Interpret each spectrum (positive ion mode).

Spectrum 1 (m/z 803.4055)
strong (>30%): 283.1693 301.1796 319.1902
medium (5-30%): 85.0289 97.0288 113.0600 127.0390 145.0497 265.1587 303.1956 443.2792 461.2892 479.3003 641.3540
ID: The ion is C39H63O17+. Likely class: Steroids and steroid derivatives. Retention 4.1 min.
Peaks:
85.0289: C4H5O2+
97.0288: C5H5O2+
113.0600: C6H9O2+
127.0390: C6H7O3+
145.0497: C6H9O4+
265.1587: C19H21O+
283.1693: C19H23O2+
301.1796: C19H25O3+
303.1956: C19H27O3+
319.1902: C19H27O4+
443.2792: C27H39O5+
461.2892: C27H41O6+
479.3003: C27H43O7+
641.3540: C33H53O12+ (loss of C6H10O5)

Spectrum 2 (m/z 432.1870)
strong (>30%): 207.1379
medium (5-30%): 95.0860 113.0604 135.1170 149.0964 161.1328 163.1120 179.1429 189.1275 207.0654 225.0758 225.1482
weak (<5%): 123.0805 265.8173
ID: Likely formula C19H26O10 ([M+NH4]+, ion C19H30NO10+). Retention 4.0 min.
Peaks:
95.0860: C7H11+
113.0604: C6H9O2+
135.1170: C10H15+
149.0964: C10H13O+
161.1328: C12H17+
163.1120: C11H15O+
179.1429: C12H19O+
189.1275: C13H17O+
207.0654: C11H11O4+
207.1379: C13H19O2+
225.0758: C11H13O5+
225.1482: C13H21O3+
Possible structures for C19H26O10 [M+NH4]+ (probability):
CCOC1OC(COC(=O)C=Cc2cc(OC)c(O)c(OC)c2)C(O)C(O)C1O (in silico): 0.14
CCOC1OC(CO)C(O)C(O)C1OC(=O)C=Cc1cc(OC)c(O)c(OC)c1: 0.05
other: 0.81

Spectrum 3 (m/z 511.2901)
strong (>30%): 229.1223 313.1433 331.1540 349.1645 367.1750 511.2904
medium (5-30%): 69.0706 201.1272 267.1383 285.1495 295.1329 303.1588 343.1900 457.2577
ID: C27H42O9, [M+H]+: O=C1C2C3CC4OC5(CCC(C)CO5)C(C)C4C3(C)CCC2C2(C)C(O)C(O)C(O)C(O)C2(O)C1O or an isomer (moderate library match). Retention 4.2 min.
Peaks:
69.0706: C5H9+
201.1272: C14H17O+
229.1223: C15H17O2+
267.1383: C18H19O2+
303.1588: C18H23O4+
349.1645: C19H25O6+ (loss of C8H18O3)
367.1750: C19H27O7+ (loss of C8H16O2)
457.2577: C27H37O6+ (loss of 3 H2O)
511.2904: C27H43O9+ precursor

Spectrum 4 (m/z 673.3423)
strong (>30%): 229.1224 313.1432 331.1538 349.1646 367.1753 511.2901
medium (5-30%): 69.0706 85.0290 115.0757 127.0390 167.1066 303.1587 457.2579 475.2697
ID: Likely formula C33H52O14 ([M+H]+, ion C33H53O14+). Retention 4.3 min.
Peaks:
69.0706: C5H9+
85.0290: C4H5O2+
115.0757: C6H11O2+
127.0390: C6H7O3+
167.1066: C10H15O2+
229.1224: C15H17O2+
303.1587: C18H23O4+
313.1432: C19H21O4+
331.1538: C19H23O5+
349.1646: C19H25O6+
367.1753: C19H27O7+
475.2697: C27H39O7+ (loss of C6H14O7)
511.2901: C27H43O9+ (loss of C6H10O5)

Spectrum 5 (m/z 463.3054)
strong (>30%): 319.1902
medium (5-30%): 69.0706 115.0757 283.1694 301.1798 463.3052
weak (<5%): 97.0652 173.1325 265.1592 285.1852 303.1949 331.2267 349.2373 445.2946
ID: The ion is C27H43O6+. Retention 4.4 min.
Peaks:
69.0706: C5H9+
97.0652: C6H9O+
115.0757: C6H11O2+
173.1325: C13H17+
301.1798: C19H25O3+ (loss of C8H18O3)
319.1902: C19H27O4+ (loss of C8H16O2)
445.2946: C27H41O5+ (loss of H2O)
463.3052: C27H43O6+ precursor

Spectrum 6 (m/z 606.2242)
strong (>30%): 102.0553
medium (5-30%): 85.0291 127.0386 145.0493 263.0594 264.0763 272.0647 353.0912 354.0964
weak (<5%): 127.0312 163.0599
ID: Likely formula C22H39NO18 ([M+H]+, ion C22H40NO18+). Retention 1.9 min.
Peaks:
85.0291: C4H5O2+
102.0553: C4H8NO2+
127.0386: C6H7O3+
145.0493: C6H9O4+
Possible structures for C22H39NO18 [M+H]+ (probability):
O=CNC(CO)COC1OC(CO)C(OC2OC(CO)C(OC3OC(CO)C(O)C(O)C3O)C(O)C2O)C(O)C1O: 0.12
O=CNC(CO)COC1OC(CO)C(OC2OC(CO)C(O)C(OC3OC(CO)C(O)C(O)C3O)C2O)C(O)C1O: 0.05
other: 0.83

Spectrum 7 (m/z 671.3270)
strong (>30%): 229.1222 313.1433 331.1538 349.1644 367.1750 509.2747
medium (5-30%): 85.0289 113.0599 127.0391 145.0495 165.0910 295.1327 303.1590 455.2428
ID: Likely formula C33H50O14 ([M+H]+, ion C33H51O14+). Retention 4.1 min.
Peaks:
85.0289: C4H5O2+
113.0599: C6H9O2+
127.0391: C6H7O3+
145.0495: C6H9O4+
165.0910: C10H13O2+
229.1222: C15H17O2+
295.1327: C19H19O3+
303.1590: C18H23O4+
313.1433: C19H21O4+
331.1538: C19H23O5+
349.1644: C19H25O6+
367.1750: C19H27O7+
509.2747: C27H41O9+ (loss of C6H10O5)

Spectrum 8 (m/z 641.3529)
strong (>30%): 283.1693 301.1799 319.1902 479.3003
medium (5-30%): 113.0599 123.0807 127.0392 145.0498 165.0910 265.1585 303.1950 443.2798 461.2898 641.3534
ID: Likely formula C33H52O12 ([M+H]+, ion C33H53O12+). Likely class: Steroids and steroid derivatives. Retention 4.1 min.
Peaks:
113.0599: C6H9O2+
123.0807: C8H11O+
127.0392: C6H7O3+
145.0498: C6H9O4+
165.0910: C10H13O2+
265.1585: C19H21O+
283.1693: C19H23O2+
301.1799: C19H25O3+
303.1950: C19H27O3+
319.1902: C19H27O4+
443.2798: C27H39O5+ (loss of C6H14O7)
461.2898: C27H41O6+ (loss of C6H12O6)
479.3003: C27H43O7+ (loss of C6H10O5)
641.3534: C33H53O12+ precursor

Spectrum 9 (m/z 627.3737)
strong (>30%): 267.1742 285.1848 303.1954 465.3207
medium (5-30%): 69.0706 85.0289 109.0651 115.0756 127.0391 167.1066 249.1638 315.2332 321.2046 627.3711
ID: Likely formula C33H54O11 ([M+H]+, ion C33H55O11+). Retention 4.3 min.
Peaks:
69.0706: C5H9+
85.0289: C4H5O2+
109.0651: C7H9O+
115.0756: C6H11O2+
127.0391: C6H7O3+
167.1066: C10H15O2+
249.1638: C19H21+
267.1742: C19H23O+
285.1848: C19H25O2+
303.1954: C19H27O3+
465.3207: C27H45O6+ (loss of C6H10O5)
627.3711: C33H55O11+ precursor

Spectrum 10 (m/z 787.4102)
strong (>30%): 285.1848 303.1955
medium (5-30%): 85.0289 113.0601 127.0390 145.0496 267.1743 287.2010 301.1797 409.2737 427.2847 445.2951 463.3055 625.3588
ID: The ion is C39H63O16+. Retention 4.4 min.
Peaks:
85.0289: C4H5O2+
113.0601: C6H9O2+
127.0390: C6H7O3+
145.0496: C6H9O4+
267.1743: C19H23O+
285.1848: C19H25O2+
287.2010: C19H27O2+
301.1797: C19H25O3+
303.1955: C19H27O3+
409.2737: C27H37O3+
427.2847: C27H39O4+
445.2951: C27H41O5+
463.3055: C27H43O6+
625.3588: C33H53O11+ (loss of C6H10O5)

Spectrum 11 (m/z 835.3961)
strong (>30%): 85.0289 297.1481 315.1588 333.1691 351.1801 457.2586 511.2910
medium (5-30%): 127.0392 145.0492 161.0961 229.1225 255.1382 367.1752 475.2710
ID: Likely formula C39H62O19 ([M+H]+, ion C39H63O19+). Retention 4.0 min.
Peaks:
85.0289: C4H5O2+
127.0392: C6H7O3+
145.0492: C6H9O4+
161.0961: C11H13O+
229.1225: C15H17O2+
255.1382: C17H19O2+
297.1481: C19H21O3+
315.1588: C19H23O4+
333.1691: C19H25O5+
351.1801: C19H27O6+
367.1752: C19H27O7+
457.2586: C27H37O6+
511.2910: C27H43O9+

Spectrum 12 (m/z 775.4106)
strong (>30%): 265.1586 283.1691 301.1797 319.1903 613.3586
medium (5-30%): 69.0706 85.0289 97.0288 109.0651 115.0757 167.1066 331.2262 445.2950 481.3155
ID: Likely formula C38H62O16 ([M+H]+, ion C38H63O16+). Likely class: Steroids and steroid derivatives. Retention 4.3 min.
Peaks:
69.0706: C5H9+
85.0289: C4H5O2+
97.0288: C5H5O2+
109.0651: C7H9O+
115.0757: C6H11O2+
167.1066: C10H15O2+
265.1586: C19H21O+
283.1691: C19H23O2+
301.1797: C19H25O3+
319.1903: C19H27O4+
331.2262: C21H31O3+
445.2950: C27H41O5+
481.3155: C27H45O7+
613.3586: C32H53O11+ (loss of C6H10O5)

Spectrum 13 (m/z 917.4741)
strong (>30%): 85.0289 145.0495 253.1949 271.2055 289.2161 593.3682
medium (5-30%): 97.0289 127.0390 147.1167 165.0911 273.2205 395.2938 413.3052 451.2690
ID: The ion is C45H73O19+. Retention 4.5 min.
Peaks:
85.0289: C4H5O2+
97.0289: C5H5O2+
127.0390: C6H7O3+
145.0495: C6H9O4+
147.1167: C11H15+
165.0911: C10H13O2+
253.1949: C19H25+
271.2055: C19H27O+
273.2205: C19H29O+
289.2161: C19H29O2+
395.2938: C27H39O2+
413.3052: C27H41O3+
451.2690: C25H39O7+
593.3682: C33H53O9+

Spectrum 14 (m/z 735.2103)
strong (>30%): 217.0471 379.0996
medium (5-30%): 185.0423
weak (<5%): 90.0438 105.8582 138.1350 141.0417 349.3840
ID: The ion is C32H40NaO18+. Retention 4.0 min.
Peaks:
185.0423: C6H10NaO5+
217.0471: C10H10NaO4+
379.0996: C16H20NaO9+

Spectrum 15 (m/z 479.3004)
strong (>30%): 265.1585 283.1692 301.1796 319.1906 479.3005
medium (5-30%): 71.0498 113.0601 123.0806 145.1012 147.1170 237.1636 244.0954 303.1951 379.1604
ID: Likely formula C27H42O7 ([M+H]+, ion C27H43O7+). Retention 4.1 min.
Peaks:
71.0498: C4H7O+
113.0601: C6H9O2+
123.0806: C8H11O+
145.1012: C11H13+
147.1170: C11H15+
237.1636: C18H21+
301.1796: C19H25O3+ (loss of C8H18O4)
303.1951: C19H27O3+ (loss of C8H16O4)
319.1906: C19H27O4+ (loss of C8H16O3)
479.3005: C27H43O7+ precursor

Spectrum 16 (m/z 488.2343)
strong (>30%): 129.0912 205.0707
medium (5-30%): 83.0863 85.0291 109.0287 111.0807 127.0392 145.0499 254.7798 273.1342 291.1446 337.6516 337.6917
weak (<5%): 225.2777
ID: Likely formula C19H34O13 ([M+NH4]+, ion C19H38NO13+). Retention 3.4 min.
Peaks:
83.0863: C6H11+
85.0291: C4H5O2+
109.0287: C6H5O2+
111.0807: C7H11O+
127.0392: C6H7O3+
129.0912: C7H13O2+
145.0499: C6H9O4+
205.0707: C8H13O6+
291.1446: C13H23O7+ (loss of C6H15NO6)

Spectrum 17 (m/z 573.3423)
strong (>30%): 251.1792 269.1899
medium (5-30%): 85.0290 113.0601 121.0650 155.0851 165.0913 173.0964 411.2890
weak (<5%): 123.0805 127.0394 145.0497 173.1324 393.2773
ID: The ion is C33H49O8+. Retention 4.5 min.
Peaks:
85.0290: C4H5O2+
113.0601: C6H9O2+
121.0650: C8H9O+
123.0805: C8H11O+
127.0394: C6H7O3+
145.0497: C6H9O4+
155.0851: C12H11+
165.0913: C10H13O2+
173.0964: C12H13O+
251.1792: C19H23+
269.1899: C19H25O+
411.2890: C27H39O3+ (loss of C6H10O5)

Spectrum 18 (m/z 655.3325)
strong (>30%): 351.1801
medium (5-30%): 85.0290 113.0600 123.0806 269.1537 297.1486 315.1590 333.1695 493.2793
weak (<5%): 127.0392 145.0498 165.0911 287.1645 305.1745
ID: Likely formula C33H50O13 ([M+H]+, ion C33H51O13+). Retention 4.2 min.
Peaks:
85.0290: C4H5O2+
113.0600: C6H9O2+
123.0806: C8H11O+
127.0392: C6H7O3+
145.0498: C6H9O4+
269.1537: C18H21O2+
287.1645: C18H23O3+
297.1486: C19H21O3+
305.1745: C18H25O4+
315.1590: C19H23O4+
333.1695: C19H25O5+
351.1801: C19H27O6+
493.2793: C27H41O8+ (loss of C6H10O5)

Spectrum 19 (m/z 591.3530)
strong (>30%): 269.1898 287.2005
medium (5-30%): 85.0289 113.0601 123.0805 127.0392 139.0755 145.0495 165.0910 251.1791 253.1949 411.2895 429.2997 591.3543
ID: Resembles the [M+H-H2O]+ spectrum of (1beta,3beta,9xi,11alpha,14xi)-1,3,11-Trihydroxyfurosta-5,20(22),25-trien-27-yl beta-D-glucopyranoside (C=C(CCC1=C(C)C2C(CC3C4CC=C5CC(O)CC(O)C5(C)C4C(O)CC32C)O1)COC1OC(CO)C(O)C(O)C1O, m/z 589.3371); the precursor differs by +H2. That gives C33H51O9+. Treat the relationship as a lead only. Retention 4.5 min.
Peaks:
85.0289: C4H5O2+
123.0805: C8H11O+
127.0392: C6H7O3+
145.0495: C6H9O4+
251.1791: C19H23+
253.1949: C19H25+
269.1898: C19H25O+
287.2005: C19H27O2+
411.2895: C27H39O3+ (loss of C6H12O6)
429.2997: C27H41O4+ (loss of C6H10O5)
591.3543: C33H51O9+ precursor

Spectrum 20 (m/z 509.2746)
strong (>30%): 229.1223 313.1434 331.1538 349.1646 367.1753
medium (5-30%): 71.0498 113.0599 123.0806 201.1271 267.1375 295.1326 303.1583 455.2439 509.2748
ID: Level 3: C27H40O9 | [M+H]+ | C1CC2(C)C(CC3OC4(CCC(=C)CO4)C(C)C32)C2C(=O)C(O)C3(O)C(O)C(O)C(O)C(O)C3(C)C12 or isomer. Retention 4.2 min.
Peaks:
71.0498: C4H7O+
113.0599: C6H9O2+
123.0806: C8H11O+
201.1271: C14H17O+
229.1223: C15H17O2+
267.1375: C18H19O2+
331.1538: C19H23O5+ (loss of C8H18O4)
349.1646: C19H25O6+ (loss of C8H16O3)
367.1753: C19H27O7+ (loss of C8H14O2)
455.2439: C27H35O6+ (loss of 3 H2O)
509.2748: C27H41O9+ precursor

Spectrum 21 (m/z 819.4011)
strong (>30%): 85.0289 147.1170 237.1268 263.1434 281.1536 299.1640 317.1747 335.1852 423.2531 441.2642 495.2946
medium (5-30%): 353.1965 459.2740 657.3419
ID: Likely formula C39H62O18 ([M+H]+, ion C39H63O18+). Retention 4.0 min.
Peaks:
85.0289: C4H5O2+
147.1170: C11H15+
237.1268: C17H17O+
263.1434: C19H19O+
281.1536: C19H21O2+
299.1640: C19H23O3+
317.1747: C19H25O4+
335.1852: C19H27O5+
353.1965: C19H29O6+
423.2531: C27H35O4+
441.2642: C27H37O5+
459.2740: C27H39O6+
495.2946: C27H43O8+

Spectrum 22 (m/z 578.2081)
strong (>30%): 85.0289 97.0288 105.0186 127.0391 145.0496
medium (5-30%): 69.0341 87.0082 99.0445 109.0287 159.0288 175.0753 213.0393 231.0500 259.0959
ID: Likely formula C24H32O15 ([M+NH4]+, ion C24H36NO15+). Retention 4.4 min.
Peaks:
69.0341: C4H5O+
85.0289: C4H5O2+
87.0082: C3H3O3+
97.0288: C5H5O2+
99.0445: C5H7O2+
105.0186: C3H5O4+
109.0287: C6H5O2+
127.0391: C6H7O3+
145.0496: C6H9O4+
159.0288: C6H7O5+
175.0753: C11H11O2+
213.0393: C9H9O6+
231.0500: C9H11O7+
259.0959: C15H15O4+

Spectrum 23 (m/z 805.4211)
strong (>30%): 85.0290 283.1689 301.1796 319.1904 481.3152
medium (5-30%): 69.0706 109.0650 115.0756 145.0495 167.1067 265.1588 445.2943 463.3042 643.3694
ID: Likely formula C39H64O17 ([M+H]+, ion C39H65O17+). Retention 4.1 min.
Peaks:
69.0706: C5H9+
85.0290: C4H5O2+
109.0650: C7H9O+
115.0756: C6H11O2+
145.0495: C6H9O4+
167.1067: C10H15O2+
265.1588: C19H21O+
283.1689: C19H23O2+
301.1796: C19H25O3+
319.1904: C19H27O4+
445.2943: C27H41O5+
481.3152: C27H45O7+
643.3694: C33H55O12+ (loss of C6H10O5)

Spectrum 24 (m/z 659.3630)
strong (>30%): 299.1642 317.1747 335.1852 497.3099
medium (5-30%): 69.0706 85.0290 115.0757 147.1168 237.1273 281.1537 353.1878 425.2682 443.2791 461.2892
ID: Likely formula C33H54O13 ([M+H]+, ion C33H55O13+). Retention 4.2 min.
Peaks:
69.0706: C5H9+
85.0290: C4H5O2+
115.0757: C6H11O2+
147.1168: C11H15+
237.1273: C17H17O+
281.1537: C19H21O2+
299.1642: C19H23O3+
317.1747: C19H25O4+
335.1852: C19H27O5+
461.2892: C27H41O6+ (loss of C6H14O7)
497.3099: C27H45O8+ (loss of C6H10O5)

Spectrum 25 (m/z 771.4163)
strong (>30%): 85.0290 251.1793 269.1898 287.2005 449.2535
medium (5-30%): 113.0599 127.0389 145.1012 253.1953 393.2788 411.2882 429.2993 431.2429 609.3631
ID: Likely formula C39H62O15 ([M+H]+, ion C39H63O15+). Retention 4.5 min.
Peaks:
85.0290: C4H5O2+
113.0599: C6H9O2+
127.0389: C6H7O3+
145.1012: C11H13+
251.1793: C19H23+
253.1953: C19H25+
269.1898: C19H25O+
287.2005: C19H27O2+
393.2788: C27H37O2+
429.2993: C27H41O4+
431.2429: C25H35O6+
449.2535: C25H37O7+
609.3631: C33H53O10+ (loss of C6H10O5)
Possible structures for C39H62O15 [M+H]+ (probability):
CC1C2C(CC3C4CC=C5CC(OC6OC(CO)C(O)C(O)C6O)CC(O)C5(C)C4CCC32C)OC12CCC(C)(COC1OC(CO)C(O)C(O)C1O)O2: 0.14
other: 0.86

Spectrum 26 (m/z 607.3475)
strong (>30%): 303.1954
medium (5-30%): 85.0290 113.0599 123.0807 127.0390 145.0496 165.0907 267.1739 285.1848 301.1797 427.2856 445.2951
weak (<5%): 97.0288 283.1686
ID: The ion is C33H51O10+. Retention 4.4 min.
Peaks:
85.0290: C4H5O2+
97.0288: C5H5O2+
113.0599: C6H9O2+
123.0807: C8H11O+
127.0390: C6H7O3+
145.0496: C6H9O4+
165.0907: C10H13O2+
267.1739: C19H23O+
283.1686: C19H23O2+
285.1848: C19H25O2+
301.1797: C19H25O3+
303.1954: C19H27O3+
427.2856: C27H39O4+ (loss of C6H12O6)
445.2951: C27H41O5+ (loss of C6H10O5)

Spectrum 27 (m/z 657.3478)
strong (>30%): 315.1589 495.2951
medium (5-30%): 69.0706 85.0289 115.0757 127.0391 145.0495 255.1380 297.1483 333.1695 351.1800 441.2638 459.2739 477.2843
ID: Likely formula C33H52O13 ([M+H]+, ion C33H53O13+). Retention 4.3 min.
Peaks:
69.0706: C5H9+
85.0289: C4H5O2+
115.0757: C6H11O2+
127.0391: C6H7O3+
145.0495: C6H9O4+
255.1380: C17H19O2+
297.1483: C19H21O3+
315.1589: C19H23O4+
333.1695: C19H25O5+
351.1800: C19H27O6+
459.2739: C27H39O6+ (loss of C6H14O7)
477.2843: C27H41O7+ (loss of C6H12O6)
495.2951: C27H43O8+ (loss of C6H10O5)

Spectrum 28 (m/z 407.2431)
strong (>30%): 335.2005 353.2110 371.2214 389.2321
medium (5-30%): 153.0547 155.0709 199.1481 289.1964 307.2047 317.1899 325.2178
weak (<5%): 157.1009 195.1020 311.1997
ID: Likely formula C23H34O6 ([M+H]+, ion C23H35O6+). Retention 3.8 min.
Peaks:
153.0547: C8H9O3+
155.0709: C8H11O3+
157.1009: C12H13+
195.1020: C11H15O3+
199.1481: C15H19+
317.1899: C23H25O+ (loss of H10O5)
335.2005: C23H27O2+ (loss of H8O4)
353.2110: C23H29O3+ (loss of 3 H2O)
371.2214: C23H31O4+ (loss of 2 H2O)
389.2321: C23H33O5+ (loss of H2O)

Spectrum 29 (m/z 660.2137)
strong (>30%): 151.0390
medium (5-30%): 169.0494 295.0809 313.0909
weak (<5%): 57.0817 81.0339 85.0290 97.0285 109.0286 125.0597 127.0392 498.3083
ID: Likely formula C28H34O17 ([M+NH4]+, ion C28H38NO17+). Retention 3.9 min.
Peaks:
151.0390: C8H7O3+
169.0494: C8H9O4+
295.0809: C14H15O7+
Possible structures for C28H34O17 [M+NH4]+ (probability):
Brartemicin, Cc1cc(O)cc(O)c1C(=O)OCC1OC(OC2OC(COC(=O)c3c(C)cc(O)cc3O)C(O)C(O)C2O)C(O)C(O)C1O: 0.24
COc1cc(C(=O)OCC2OC(OC3OC(COC(=O)c4ccc(O)c(OC)c4)C(O)C(O)C3O)C(O)C(O)C2O)ccc1O (in silico): 0.09
COc1ccc(C(=O)OCC2OC(OC3OC(COC(=O)c4ccc(OC)cc4O)C(O)C(O)C3O)C(O)C(O)C2O)c(O)c1: 0.05
other: 0.62

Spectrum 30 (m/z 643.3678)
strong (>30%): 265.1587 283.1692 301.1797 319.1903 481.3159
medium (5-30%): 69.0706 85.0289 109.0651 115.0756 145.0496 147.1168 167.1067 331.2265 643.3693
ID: Likely formula C33H54O12 ([M+H]+, ion C33H55O12+). Likely class: Steroids and steroid derivatives. Retention 4.4 min.
Peaks:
69.0706: C5H9+
85.0289: C4H5O2+
109.0651: C7H9O+
115.0756: C6H11O2+
145.0496: C6H9O4+
147.1168: C11H15+
167.1067: C10H15O2+
265.1587: C19H21O+
283.1692: C19H23O2+
301.1797: C19H25O3+
319.1903: C19H27O4+
331.2265: C21H31O3+
481.3159: C27H45O7+ (loss of C6H10O5)
643.3693: C33H55O12+ precursor

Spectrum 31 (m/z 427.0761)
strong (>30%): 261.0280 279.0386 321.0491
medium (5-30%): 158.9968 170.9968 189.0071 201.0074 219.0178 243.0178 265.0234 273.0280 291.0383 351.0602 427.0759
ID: Unknown. Retention 1.9 min.

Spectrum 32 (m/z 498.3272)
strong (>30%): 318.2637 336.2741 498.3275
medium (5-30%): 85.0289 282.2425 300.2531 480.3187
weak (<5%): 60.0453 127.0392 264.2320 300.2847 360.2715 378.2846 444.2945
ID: The ion is C23H48NO10+. Likely class: Fatty Acyls. Retention 3.8 min.
Peaks:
85.0289: C4H5O2+
300.2531: C17H34NO3+ (loss of C6H14O7)
318.2637: C17H36NO4+ (loss of C6H12O6)
336.2741: C17H38NO5+ (loss of C6H10O5)
498.3275: C23H48NO10+ precursor

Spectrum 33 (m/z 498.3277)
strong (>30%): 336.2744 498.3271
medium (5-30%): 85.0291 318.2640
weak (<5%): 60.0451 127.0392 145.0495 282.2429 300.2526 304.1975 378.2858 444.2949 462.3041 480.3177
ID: Likely formula C23H47NO10 ([M+H]+, ion C23H48NO10+). Likely class: Fatty Acyls. Retention 4.4 min.
Peaks:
85.0291: C4H5O2+
300.2526: C17H34NO3+ (loss of C6H14O7)
318.2640: C17H36NO4+ (loss of C6H12O6)
336.2744: C17H38NO5+ (loss of C6H10O5)
498.3271: C23H48NO10+ precursor

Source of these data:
Source: Rohdea japonica
Acquired on: Orbitrap Fusion
Material: leaf
Setting: botanical garden, adult live plants
Project: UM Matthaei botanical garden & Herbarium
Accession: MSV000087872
